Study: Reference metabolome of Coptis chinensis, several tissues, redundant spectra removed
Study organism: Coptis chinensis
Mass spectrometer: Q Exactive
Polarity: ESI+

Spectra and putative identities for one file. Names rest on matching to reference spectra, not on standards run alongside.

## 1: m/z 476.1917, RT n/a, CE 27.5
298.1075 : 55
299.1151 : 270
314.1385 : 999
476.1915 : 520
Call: Ion formula C24H30NO9+; adduct and structure open.
Peak formulas, by exact mass: 476.1915 C24H30NO9+ (precursor); 314.1385 C18H20NO4+; 299.1151 C17H17NO4+•; 298.1075 C17H16NO4+

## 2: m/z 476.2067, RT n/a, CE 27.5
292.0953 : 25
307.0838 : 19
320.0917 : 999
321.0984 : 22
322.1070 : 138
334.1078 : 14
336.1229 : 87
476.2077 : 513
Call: C28H30NO6+ fits the precursor and fragments; [M+H]+ of C28H29NO6. Structure not assigned.
Peak formulas, by exact mass: 476.2077 C28H30NO6+ (precursor); 336.1229 C20H18NO4+; 322.1070 C19H16NO4+; 320.0917 C19H14NO4+

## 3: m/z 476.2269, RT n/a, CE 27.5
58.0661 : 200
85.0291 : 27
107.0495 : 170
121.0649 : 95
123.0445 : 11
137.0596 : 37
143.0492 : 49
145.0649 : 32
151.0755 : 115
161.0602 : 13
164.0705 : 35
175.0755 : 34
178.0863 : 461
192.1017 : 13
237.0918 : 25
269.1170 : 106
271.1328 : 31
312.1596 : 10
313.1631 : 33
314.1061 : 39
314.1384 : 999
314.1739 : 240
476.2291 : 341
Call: Ion formula C25H34NO8+; adduct and structure open.
Chance of each structure for C25H34NO8 [M]+: 0.11 COc1cc2c(cc1O)C(Cc1ccc(OC3OC(CO)C(O)C(O)C3O)cc1)[N+](C)(C)CC2; 0.89 other
Peak formulas, by exact mass: 476.2291 C25H34NO8+ (precursor); 314.1739 C16H26O6+•; 314.1384 C18H20NO4+; 269.1170 C17H17O3+; 178.0863 C10H12NO2+; 151.0755 C9H11O2+; 143.0492 C10H7O+; 121.0649 C8H9O+; 107.0495 C7H7O+; 58.0661 C3H8N+

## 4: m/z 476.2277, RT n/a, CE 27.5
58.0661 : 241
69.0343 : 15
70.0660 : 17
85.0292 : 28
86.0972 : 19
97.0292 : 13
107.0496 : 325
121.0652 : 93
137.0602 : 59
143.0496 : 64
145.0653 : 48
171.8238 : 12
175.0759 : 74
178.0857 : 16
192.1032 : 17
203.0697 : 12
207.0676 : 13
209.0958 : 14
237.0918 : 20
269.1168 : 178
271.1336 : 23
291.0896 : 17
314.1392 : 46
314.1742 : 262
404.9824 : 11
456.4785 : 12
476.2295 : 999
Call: Ion formula C25H34NO8+; adduct and structure open.
Chance of each structure for C25H34NO8 [M]+: 0.11 COc1cc2c(cc1O)C(Cc1ccc(OC3OC(CO)C(O)C(O)C3O)cc1)[N+](C)(C)CC2; 0.89 other
Peak formulas, by exact mass: 476.2295 C25H34NO8+ (precursor); 314.1742 C19H24NO3+; 314.1392 C18H20NO4+; 271.1336 C17H19O3+; 269.1168 C17H17O3+; 237.0918 C16H13O2+; 209.0958 C15H13O+; 178.0857 C10H12NO2+; 175.0759 C11H11O2+; 145.0653 C10H9O+; 143.0496 C10H7O+; 137.0602 C8H9O2+; 121.0652 C8H9O+; 107.0496 C7H7O+; 97.0292 C5H5O2+; 86.0972 C5H12N+; 85.0292 C4H5O2+; 70.0660 C4H8N+; 69.0343 C4H5O+; 58.0661 C3H8N+

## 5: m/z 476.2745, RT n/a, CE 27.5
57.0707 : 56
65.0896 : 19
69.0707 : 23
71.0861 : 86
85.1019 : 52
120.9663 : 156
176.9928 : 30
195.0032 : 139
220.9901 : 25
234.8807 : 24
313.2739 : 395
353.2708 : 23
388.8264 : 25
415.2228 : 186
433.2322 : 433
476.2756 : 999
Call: Lipid LPE 16:0 (C21H44NO7P, [M+Na]+), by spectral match.
Peak formulas, by exact mass: 476.2756 C21H44NNaO7P+ (precursor); 433.2322 C19H39NaO7P+ loss of C2H5N; 415.2228 C19H37NaO6P+ loss of C2H7NO; 313.2739 C19H37O3+; 195.0032 C3H9NaO6P+; 176.9928 C3H7NaO5P+; 85.1019 C6H13+; 71.0861 C5H11+; 69.0707 C5H9+; 57.0707 C4H9+

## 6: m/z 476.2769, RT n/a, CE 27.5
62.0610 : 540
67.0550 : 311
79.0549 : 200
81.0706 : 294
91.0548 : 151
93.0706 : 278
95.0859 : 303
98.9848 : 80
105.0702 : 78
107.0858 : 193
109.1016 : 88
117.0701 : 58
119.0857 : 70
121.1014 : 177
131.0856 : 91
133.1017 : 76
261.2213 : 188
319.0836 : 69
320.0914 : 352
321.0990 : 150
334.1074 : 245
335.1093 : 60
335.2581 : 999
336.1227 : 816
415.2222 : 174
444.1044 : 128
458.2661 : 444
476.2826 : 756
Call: lysophosphatidylethanolamine; LPE 18:3; C23H42NO7P; [M+H]+.
Peak formulas, by exact mass: 476.2826 C23H43NO7P+ (precursor); 458.2661 C23H41NO6P+ loss of H2O; 335.2581 C21H35O3+; 261.2213 C18H29O+; 133.1017 C10H13+; 131.0856 C10H11+; 121.1014 C9H13+; 119.0857 C9H11+; 117.0701 C9H9+; 109.1016 C8H13+; 107.0858 C8H11+; 105.0702 C8H9+; 98.9848 H4O4P+; 95.0859 C7H11+; 93.0706 C7H9+; 91.0548 C7H7+; 81.0706 C6H9+; 79.0549 C6H7+; 67.0550 C5H7+; 62.0610 C2H8NO+

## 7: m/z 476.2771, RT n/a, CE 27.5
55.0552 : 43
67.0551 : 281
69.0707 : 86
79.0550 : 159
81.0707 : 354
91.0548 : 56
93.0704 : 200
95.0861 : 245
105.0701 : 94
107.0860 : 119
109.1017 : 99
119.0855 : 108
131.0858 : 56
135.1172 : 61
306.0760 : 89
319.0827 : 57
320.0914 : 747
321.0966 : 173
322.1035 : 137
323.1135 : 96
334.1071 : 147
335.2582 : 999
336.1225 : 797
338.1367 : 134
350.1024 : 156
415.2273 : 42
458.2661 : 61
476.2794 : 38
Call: LPE 18:3, C23H42NO7P, [M+H]+; lysophosphatidylethanolamine by its class-specific fragments.
Peak formulas, by exact mass: 476.2794 C23H43NO7P+ (precursor); 458.2661 C23H41NO6P+ loss of H2O; 338.1367 C13H25NO7P+; 335.2582 C21H35O3+; 135.1172 C10H15+; 131.0858 C10H11+; 119.0855 C9H11+; 109.1017 C8H13+; 107.0860 C8H11+; 105.0701 C8H9+; 95.0861 C7H11+; 93.0704 C7H9+; 91.0548 C7H7+; 81.0707 C6H9+; 79.0550 C6H7+; 69.0707 C5H9+; 67.0551 C5H7+; 55.0552 C4H7+

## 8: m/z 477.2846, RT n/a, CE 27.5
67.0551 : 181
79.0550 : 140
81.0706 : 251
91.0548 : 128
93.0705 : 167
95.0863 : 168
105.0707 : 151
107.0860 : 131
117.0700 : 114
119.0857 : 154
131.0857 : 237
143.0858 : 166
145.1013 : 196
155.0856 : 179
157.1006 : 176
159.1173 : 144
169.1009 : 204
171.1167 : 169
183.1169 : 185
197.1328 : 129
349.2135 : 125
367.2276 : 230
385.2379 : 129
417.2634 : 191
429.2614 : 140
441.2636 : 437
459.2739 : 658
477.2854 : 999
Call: Ion formula C27H41O7+; adduct and structure open.
Peak formulas, by exact mass: 477.2854 C27H41O7+ (precursor); 459.2739 C27H39O6+ loss of H2O; 441.2636 C27H37O5+ loss of 2 H2O; 417.2634 C25H37O5+ loss of C2H4O2; 385.2379 C24H33O4+ loss of C3H8O3; 367.2276 C24H31O3+; 197.1328 C15H17+; 183.1169 C14H15+; 171.1167 C13H15+; 169.1009 C13H13+; 159.1173 C12H15+; 157.1006 C12H13+; 155.0856 C12H11+; 145.1013 C11H13+; 143.0858 C11H11+; 131.0857 C10H11+; 119.0857 C9H11+; 117.0700 C9H9+; 107.0860 C8H11+; 105.0707 C8H9+; 95.0863 C7H11+; 93.0705 C7H9+; 91.0548 C7H7+; 81.0706 C6H9+; 79.0550 C6H7+; 67.0551 C5H7+

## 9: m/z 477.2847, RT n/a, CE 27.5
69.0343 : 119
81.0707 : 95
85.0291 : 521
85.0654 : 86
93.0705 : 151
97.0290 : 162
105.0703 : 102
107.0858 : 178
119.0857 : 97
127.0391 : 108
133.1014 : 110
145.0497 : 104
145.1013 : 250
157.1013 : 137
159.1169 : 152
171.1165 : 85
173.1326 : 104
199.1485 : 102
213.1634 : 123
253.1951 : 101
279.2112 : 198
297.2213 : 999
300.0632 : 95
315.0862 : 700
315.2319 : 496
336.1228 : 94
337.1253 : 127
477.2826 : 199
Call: Ion formula C27H41O7+; adduct and structure open. Class: Steroids and steroid derivatives.
Peak formulas, by exact mass: 477.2826 C27H41O7+ (precursor); 315.2319 C21H31O2+; 297.2213 C21H29O+; 279.2112 C21H27+; 253.1951 C19H25+; 213.1634 C16H21+; 199.1485 C15H19+; 173.1326 C13H17+; 171.1165 C13H15+; 159.1169 C12H15+; 157.1013 C12H13+; 145.1013 C11H13+; 145.0497 C6H9O4+; 133.1014 C10H13+; 127.0391 C6H7O3+; 119.0857 C9H11+; 107.0858 C8H11+; 105.0703 C8H9+; 97.0290 C5H5O2+; 93.0705 C7H9+; 85.0654 C5H9O+; 85.0291 C4H5O2+; 81.0707 C6H9+; 69.0343 C4H5O+

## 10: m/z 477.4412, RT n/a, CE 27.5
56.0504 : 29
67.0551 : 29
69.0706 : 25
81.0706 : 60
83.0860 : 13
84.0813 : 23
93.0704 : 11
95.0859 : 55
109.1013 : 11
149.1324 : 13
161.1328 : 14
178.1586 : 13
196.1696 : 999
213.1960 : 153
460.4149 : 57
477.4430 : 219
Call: Best ion formula, uncertain: C30H57N2O2+.
Peak formulas, by exact mass: 477.4430 C30H57N2O2+ (precursor); 460.4149 C30H54NO2+ loss of NH3; 213.1960 C12H25N2O+; 196.1696 C12H22NO+; 95.0859 C7H11+; 81.0706 C6H9+

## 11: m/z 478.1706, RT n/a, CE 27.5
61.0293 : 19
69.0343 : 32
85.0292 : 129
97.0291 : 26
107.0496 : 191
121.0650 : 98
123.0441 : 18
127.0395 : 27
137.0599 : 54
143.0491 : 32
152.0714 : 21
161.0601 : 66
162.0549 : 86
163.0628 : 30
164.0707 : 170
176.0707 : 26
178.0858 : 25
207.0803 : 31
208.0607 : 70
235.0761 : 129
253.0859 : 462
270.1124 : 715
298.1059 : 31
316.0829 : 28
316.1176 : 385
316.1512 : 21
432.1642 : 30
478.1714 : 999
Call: Ion formula C23H28NO10+; adduct and structure open.
Peak formulas, by exact mass: 478.1714 C23H28NO10+ (precursor); 432.1642 C22H26NO8+ loss of CH2O2; 316.1176 C17H18NO5+; 270.1124 C16H16NO3+; 253.0859 C16H13O3+; 235.0761 C16H11O2+; 208.0607 C10H10NO4+; 207.0803 C15H11O+; 164.0707 C9H10NO2+; 162.0549 C9H8NO2+; 161.0601 C10H9O2+; 143.0491 C10H7O+; 137.0599 C8H9O2+; 121.0650 C8H9O+; 107.0496 C7H7O+; 85.0292 C4H5O2+; 69.0343 C4H5O+

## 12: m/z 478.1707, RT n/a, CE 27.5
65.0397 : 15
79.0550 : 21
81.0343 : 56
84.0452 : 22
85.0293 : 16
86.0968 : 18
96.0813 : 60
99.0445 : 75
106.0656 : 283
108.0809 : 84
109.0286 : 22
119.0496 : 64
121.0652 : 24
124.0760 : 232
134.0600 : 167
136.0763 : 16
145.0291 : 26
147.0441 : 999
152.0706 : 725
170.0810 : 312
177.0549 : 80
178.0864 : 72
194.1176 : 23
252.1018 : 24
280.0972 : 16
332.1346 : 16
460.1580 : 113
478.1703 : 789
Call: Ion formula C23H28NO10+; adduct and structure open.
Peak formulas, by exact mass: 478.1703 C23H28NO10+ (precursor); 178.0864 C10H12NO2+; 177.0549 C10H9O3+; 170.0810 C8H12NO3+; 152.0706 C8H10NO2+; 147.0441 C9H7O2+; 134.0600 C8H8NO+; 124.0760 C7H10NO+; 119.0496 C8H7O+; 108.0809 C7H10N+; 106.0656 C7H8N+; 99.0445 C5H7O2+; 96.0813 C6H10N+; 81.0343 C5H5O+

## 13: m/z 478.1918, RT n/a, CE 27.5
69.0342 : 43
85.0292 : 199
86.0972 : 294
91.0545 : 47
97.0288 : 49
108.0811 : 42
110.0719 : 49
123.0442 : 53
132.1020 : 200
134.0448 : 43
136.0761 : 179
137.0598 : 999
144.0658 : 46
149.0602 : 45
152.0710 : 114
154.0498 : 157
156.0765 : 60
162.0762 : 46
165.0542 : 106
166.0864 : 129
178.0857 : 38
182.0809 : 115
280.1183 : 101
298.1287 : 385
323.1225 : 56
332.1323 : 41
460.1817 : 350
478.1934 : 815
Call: Ion formula C20H32NO12+; adduct and structure open.
Peak formulas, by exact mass: 478.1934 C20H32NO12+ (precursor); 460.1817 C20H30NO11+ loss of H2O; 298.1287 C14H20NO6+; 280.1183 C14H18NO5+; 182.0809 C9H12NO3+; 166.0864 C9H12NO2+; 165.0542 C9H9O3+; 162.0762 C6H12NO4+; 154.0498 C7H8NO3+; 152.0710 C8H10NO2+; 149.0602 C9H9O2+; 144.0658 C6H10NO3+; 137.0598 C8H9O2+; 136.0761 C8H10NO+; 134.0448 C4H8NO4+; 132.1020 C6H14NO2+; 123.0442 C7H7O2+; 108.0811 C7H10N+; 97.0288 C5H5O2+; 91.0545 C7H7+; 86.0972 C5H12N+; 85.0292 C4H5O2+; 69.0342 C4H5O+

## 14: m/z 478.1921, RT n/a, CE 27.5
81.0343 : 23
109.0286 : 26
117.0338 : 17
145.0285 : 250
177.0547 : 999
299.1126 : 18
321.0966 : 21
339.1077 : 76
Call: Likely formula C20H28O12 ([M+NH4]+, ion C20H32NO12+).
Chance of each structure for C20H28O12 [M+NH4]+: 0.19 COc1cc(C=CC(=O)OCC2OC(OCC(O)C(O)CO)C(O)C(O)C2O)ccc1O (in silico); 0.81 other
Peak formulas, by exact mass: 177.0547 C10H9O3+; 145.0285 C9H5O2+

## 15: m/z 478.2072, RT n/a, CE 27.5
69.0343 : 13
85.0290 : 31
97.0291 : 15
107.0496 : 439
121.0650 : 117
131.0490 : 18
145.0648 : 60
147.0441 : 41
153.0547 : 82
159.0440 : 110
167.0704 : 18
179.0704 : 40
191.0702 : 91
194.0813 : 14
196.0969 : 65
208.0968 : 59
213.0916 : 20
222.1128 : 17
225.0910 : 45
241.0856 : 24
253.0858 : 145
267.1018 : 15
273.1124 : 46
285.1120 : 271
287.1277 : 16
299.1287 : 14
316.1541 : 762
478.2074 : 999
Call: Likely formula C24H31NO9 ([M+H]+, ion C24H32NO9+). Class: Isoquinolines and derivatives.
Peak formulas, by exact mass: 478.2074 C24H32NO9+ (precursor); 316.1541 C18H22NO4+; 285.1120 C17H17O4+; 273.1124 C16H17O4+; 253.0858 C16H13O3+; 225.0910 C15H13O2+; 208.0968 C11H14NO3+; 196.0969 C10H14NO3+; 191.0702 C11H11O3+; 179.0704 C10H11O3+; 159.0440 C10H7O2+; 153.0547 C8H9O3+; 147.0441 C9H7O2+; 145.0648 C10H9O+; 121.0650 C8H9O+; 107.0496 C7H7O+; 85.0290 C4H5O2+

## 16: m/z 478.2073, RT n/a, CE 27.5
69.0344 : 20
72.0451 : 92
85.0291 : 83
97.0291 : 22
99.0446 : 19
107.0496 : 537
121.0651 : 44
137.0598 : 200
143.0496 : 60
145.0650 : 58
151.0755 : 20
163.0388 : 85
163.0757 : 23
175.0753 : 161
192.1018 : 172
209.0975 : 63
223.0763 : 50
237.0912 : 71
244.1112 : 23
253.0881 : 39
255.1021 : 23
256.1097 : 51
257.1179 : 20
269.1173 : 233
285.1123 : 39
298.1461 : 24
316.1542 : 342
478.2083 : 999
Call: Likely formula C24H31NO9 ([M+H]+, ion C24H32NO9+). Class: Isoquinolines and derivatives.
Peak formulas, by exact mass: 478.2083 C24H32NO9+ (precursor); 316.1542 C18H22NO4+; 285.1123 C17H17O4+; 269.1173 C17H17O3+; 255.1021 C16H15O3+; 237.0912 C16H13O2+; 223.0763 C15H11O2+; 192.1018 C11H14NO2+; 175.0753 C11H11O2+; 163.0757 C10H11O2+; 163.0388 C9H7O3+; 145.0650 C10H9O+; 143.0496 C10H7O+; 137.0598 C8H9O2+; 121.0651 C8H9O+; 107.0496 C7H7O+; 97.0291 C5H5O2+; 85.0291 C4H5O2+; 72.0451 C3H6NO+

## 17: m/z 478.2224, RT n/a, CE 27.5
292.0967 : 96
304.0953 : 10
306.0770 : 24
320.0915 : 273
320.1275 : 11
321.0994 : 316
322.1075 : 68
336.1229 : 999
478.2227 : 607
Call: Best ion formula, uncertain: C28H32NO6+.
Peak formulas, by exact mass: 478.2227 C28H32NO6+ (precursor); 336.1229 C20H18NO4+; 322.1075 C19H16NO4+; 321.0994 C19H15NO4+•; 320.0915 C19H14NO4+; 292.0967 C18H14NO3+

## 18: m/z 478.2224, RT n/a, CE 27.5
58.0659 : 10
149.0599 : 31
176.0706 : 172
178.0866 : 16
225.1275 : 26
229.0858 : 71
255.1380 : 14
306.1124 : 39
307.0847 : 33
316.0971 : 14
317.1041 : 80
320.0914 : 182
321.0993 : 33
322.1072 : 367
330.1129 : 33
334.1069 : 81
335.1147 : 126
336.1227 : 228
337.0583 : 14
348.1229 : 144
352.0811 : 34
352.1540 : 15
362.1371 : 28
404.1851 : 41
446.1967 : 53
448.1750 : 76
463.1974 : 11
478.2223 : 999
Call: Ion formula C28H32NO6+; adduct and structure open.
Peak formulas, by exact mass: 478.2223 C28H32NO6+ (precursor); 448.1750 C26H26NO6+ loss of C2H6; 446.1967 C27H28NO5+ loss of CH4O; 404.1851 C25H26NO4+ loss of C3H6O2; 352.1540 C21H22NO4+; 352.0811 C19H14NO6+; 348.1229 C21H18NO4+; 336.1227 C20H18NO4+; 335.1147 C20H17NO4+•; 334.1069 C20H16NO4+; 330.1129 C21H16NO3+; 322.1072 C19H16NO4+; 320.0914 C19H14NO4+; 317.1041 C20H15NO3+•; 306.1124 C19H16NO3+; 229.0858 C14H13O3+; 225.1275 C16H17O+; 178.0866 C10H12NO2+; 176.0706 C10H10NO2+; 149.0599 C9H9O2+

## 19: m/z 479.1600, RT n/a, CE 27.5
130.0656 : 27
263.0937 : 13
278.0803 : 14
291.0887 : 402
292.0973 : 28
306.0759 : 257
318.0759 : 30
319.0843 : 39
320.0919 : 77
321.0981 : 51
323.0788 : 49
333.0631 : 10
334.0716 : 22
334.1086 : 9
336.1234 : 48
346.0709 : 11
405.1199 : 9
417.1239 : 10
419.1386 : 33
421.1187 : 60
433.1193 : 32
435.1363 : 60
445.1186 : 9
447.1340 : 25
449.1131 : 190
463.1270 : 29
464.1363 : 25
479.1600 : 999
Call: Likely formula C29H23N2O5 ([M]+, ion C29H23N2O5+). Class: Protoberberine alkaloids and derivatives.
Chance of each structure for C29H23N2O5 [M]+: 0.10 COc1ccc2c(C(=O)c3c[nH]c4ccccc34)c3[n+](cc2c1OC)CCc1cc2c(cc1-3)OCO2 (in silico); 0.90 other
Peak formulas, by exact mass: 479.1600 C29H23N2O5+ (precursor); 449.1131 C27H17N2O5+ loss of C2H6; 447.1340 C28H19N2O4+ loss of CH4O; 433.1193 C27H17N2O4+ loss of C2H6O; 421.1187 C26H17N2O4+ loss of C3H6O; 419.1386 C27H19N2O3+ loss of C2H4O2; 336.1234 C20H18NO4+; 334.0716 C19H12NO5+; 323.0788 C18H13NO5+•; 320.0919 C19H14NO4+; 318.0759 C19H12NO4+; 306.0759 C18H12NO4+; 292.0973 C18H14NO3+; 291.0887 C18H13NO3+•; 130.0656 C9H8N+

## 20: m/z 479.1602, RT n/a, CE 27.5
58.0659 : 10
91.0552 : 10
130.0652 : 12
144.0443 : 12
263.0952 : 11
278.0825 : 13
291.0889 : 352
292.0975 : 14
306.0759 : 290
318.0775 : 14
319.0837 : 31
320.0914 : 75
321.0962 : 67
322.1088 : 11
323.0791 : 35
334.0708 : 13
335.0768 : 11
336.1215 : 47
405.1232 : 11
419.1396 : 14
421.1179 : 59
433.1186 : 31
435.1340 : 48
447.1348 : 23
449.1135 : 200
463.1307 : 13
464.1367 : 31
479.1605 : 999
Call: Likely formula C29H23N2O5 ([M]+, ion C29H23N2O5+).
Chance of each structure for C29H23N2O5 [M]+: 0.10 COc1ccc2c(C(=O)c3c[nH]c4ccccc34)c3[n+](cc2c1OC)CCc1cc2c(cc1-3)OCO2 (in silico); 0.90 other
Peak formulas, by exact mass: 479.1605 C29H23N2O5+ (precursor); 449.1135 C27H17N2O5+ loss of C2H6; 447.1348 C28H19N2O4+ loss of CH4O; 435.1340 C27H19N2O4+ loss of C2H4O; 433.1186 C27H17N2O4+ loss of C2H6O; 421.1179 C26H17N2O4+ loss of C3H6O; 320.0914 C19H14NO4+; 306.0759 C18H12NO4+; 291.0889 C18H13NO3+•

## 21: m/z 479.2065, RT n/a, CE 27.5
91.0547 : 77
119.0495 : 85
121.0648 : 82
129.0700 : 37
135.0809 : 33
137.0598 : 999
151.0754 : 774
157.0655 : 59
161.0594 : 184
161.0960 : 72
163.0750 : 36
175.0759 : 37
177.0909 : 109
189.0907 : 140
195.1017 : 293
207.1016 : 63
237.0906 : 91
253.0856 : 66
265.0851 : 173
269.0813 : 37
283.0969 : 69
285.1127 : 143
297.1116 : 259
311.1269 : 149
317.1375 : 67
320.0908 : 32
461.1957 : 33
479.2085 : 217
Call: Best ion formula, uncertain: C28H31O7+.
Peak formulas, by exact mass: 479.2085 C28H31O7+ (precursor); 317.1375 C18H21O5+; 311.1269 C19H19O4+; 297.1116 C18H17O4+; 285.1127 C17H17O4+; 283.0969 C17H15O4+; 265.0851 C17H13O3+; 253.0856 C16H13O3+; 237.0906 C16H13O2+; 207.1016 C12H15O3+; 195.1017 C11H15O3+; 189.0907 C12H13O2+; 177.0909 C11H13O2+; 161.0960 C11H13O+; 161.0594 C10H9O2+; 157.0655 C11H9O+; 151.0754 C9H11O2+; 137.0598 C8H9O2+; 121.0648 C8H9O+; 119.0495 C8H7O+; 91.0547 C7H7+

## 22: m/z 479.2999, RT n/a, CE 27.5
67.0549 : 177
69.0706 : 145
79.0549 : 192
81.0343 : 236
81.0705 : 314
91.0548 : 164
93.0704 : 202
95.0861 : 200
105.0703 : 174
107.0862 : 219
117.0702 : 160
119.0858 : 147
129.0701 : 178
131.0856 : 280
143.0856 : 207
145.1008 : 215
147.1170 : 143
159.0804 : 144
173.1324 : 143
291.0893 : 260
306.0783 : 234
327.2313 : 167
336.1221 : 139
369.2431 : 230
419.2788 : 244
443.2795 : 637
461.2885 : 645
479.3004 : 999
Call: Ion formula C27H43O7+; adduct and structure open.
Peak formulas, by exact mass: 479.3004 C27H43O7+ (precursor); 461.2885 C27H41O6+ loss of H2O; 443.2795 C27H39O5+ loss of 2 H2O; 419.2788 C25H39O5+ loss of C2H4O2; 369.2431 C24H33O3+; 327.2313 C22H31O2+; 173.1324 C13H17+; 159.0804 C11H11O+; 147.1170 C11H15+; 145.1008 C11H13+; 143.0856 C11H11+; 131.0856 C10H11+; 129.0701 C10H9+; 119.0858 C9H11+; 117.0702 C9H9+; 107.0862 C8H11+; 105.0703 C8H9+; 95.0861 C7H11+; 93.0704 C7H9+; 91.0548 C7H7+; 81.0705 C6H9+; 81.0343 C5H5O+; 79.0549 C6H7+; 69.0706 C5H9+; 67.0549 C5H7+
